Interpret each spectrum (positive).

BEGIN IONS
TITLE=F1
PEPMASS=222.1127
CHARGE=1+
58.0657 639 C3H8N+
79.0545 111 C6H7+
91.0544 165 C7H7+
93.0700 190 C7H9+
101.0599 158 C5H9O2+
113.9638 206
119.0493 598 C8H7O+
121.0649 140 C8H9O+
135.0442 164 C8H7O2+
141.9589 190
149.0235 114 C8H5O3+
155.9750 99
159.9693 77
163.0391 138 C9H7O3+
165.0549 288 C9H9O3+
178.1229 490 C11H16NO+
200.9724 97
222.1128 999 C12H16NO3+ precursor
END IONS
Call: The ion is C12H16NO3+. Retention 9.8 min.

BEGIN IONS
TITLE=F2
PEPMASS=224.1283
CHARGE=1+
58.0657 133 C3H8N+
60.0813 70 C3H10N+
79.0545 63 C6H7+
93.0700 280 C7H9+
105.0336 37 C7H5O+
113.9639 158
119.0493 47 C8H7O+
121.0650 205 C8H9O+
137.9643 57
141.9588 146
149.0234 36
155.9749 100
159.9695 69
165.0549 318 C9H9O3+
166.0580 35
177.9566 50
200.9730 66
224.1284 999 C12H18NO3+ precursor
END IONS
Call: The ion is C12H18NO3+. Retention 9.7 min.

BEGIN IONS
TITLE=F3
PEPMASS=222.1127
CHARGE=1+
58.0657 580 C3H8N+
91.0543 151 C7H7+
93.0700 184 C7H9+
101.0599 146 C5H9O2+
113.9638 179
119.0493 502 C8H7O+
121.0649 152 C8H9O+
135.0443 135 C8H7O2+
141.9588 211
149.0234 135 C8H5O3+
155.9749 86
159.9695 91
163.0391 106 C9H7O3+
165.0549 210 C9H9O3+
178.1228 443 C11H16NO+
179.1261 83
200.9725 121
222.1127 999 C12H16NO3+ precursor
END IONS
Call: The ion is C12H16NO3+. Retention 9.9 min.

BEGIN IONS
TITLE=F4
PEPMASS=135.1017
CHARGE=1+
55.9349 244
59.0497 174 C3H7O+
67.0413 52
72.9374 43
73.0288 140 C3H5O2+
73.0651 999 C4H9O+
74.0684 42
74.9531 47
85.0516 95
89.0598 182 C4H9O2+
89.9638 56
90.9478 227
91.0543 155
97.0077 79
104.9509 39
106.9923 46
113.0465 148
118.0653 40
END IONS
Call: C6H15O3+; most likely C6H14O3 as [M+H]+. No structure assigned. Class: Organooxygen compounds. Retention 9.8 min.
Structure candidates for C6H14O3 [M+H]+, most likely first: 2-(2-Ethoxyethoxy)ethanol, CCOCCOCCO (39%) | something else (61%)

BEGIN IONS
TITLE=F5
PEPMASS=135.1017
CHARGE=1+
55.9350 232
59.0497 223 C3H7O+
67.0414 48
72.9375 39
73.0288 135 C3H5O2+
73.0652 999 C4H9O+
74.0685 49
74.9531 28
79.0544 28
85.0517 83
89.0599 177 C4H9O2+
90.9478 249
91.0544 112
95.0359 32
106.9920 35
113.0465 151
118.0651 29
125.0026 43
END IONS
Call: C6H15O3+; most likely C6H14O3 as [M+H]+. No structure assigned. Class: Organooxygen compounds. Retention 9.6 min.

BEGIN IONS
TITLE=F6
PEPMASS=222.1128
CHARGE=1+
58.0656 530 C3H8N+
60.0812 80 C3H10N+
91.0543 193 C7H7+
93.0700 171 C7H9+
101.0598 160 C5H9O2+
113.9638 167
119.0493 519 C8H7O+
121.0650 122 C8H9O+
135.0442 130 C8H7O2+
141.9589 150
149.0235 109 C8H5O3+
155.9751 107
159.9692 71
163.0390 90 C9H7O3+
165.0547 215 C9H9O3+
178.1228 449 C11H16NO+
200.9726 80
222.1127 999 C12H16NO3+ precursor
END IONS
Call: The ion is C12H16NO3+. Retention 9.6 min.

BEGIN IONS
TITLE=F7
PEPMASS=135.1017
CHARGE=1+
55.9350 221
59.0497 225 C3H7O+
67.0414 48
72.9374 33
73.0288 157 C3H5O2+
73.0652 999 C4H9O+
74.0684 44
85.0517 99
89.0599 196 C4H9O2+
90.9478 234
90.9715 26
91.0543 137
95.0360 30
97.0077 48
106.9921 28
107.0855 28
113.0465 168
125.0026 33
END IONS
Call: C6H15O3+; most likely C6H14O3 as [M+H]+. No structure assigned. Class: Organooxygen compounds. Retention 10.0 min.

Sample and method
Source: Mus musculus
Instrument: Q Exactive
Method: C18 positive mode DDA Q Exactive
Material: feces
Title: Maternal Infant Mouse Antibiotics
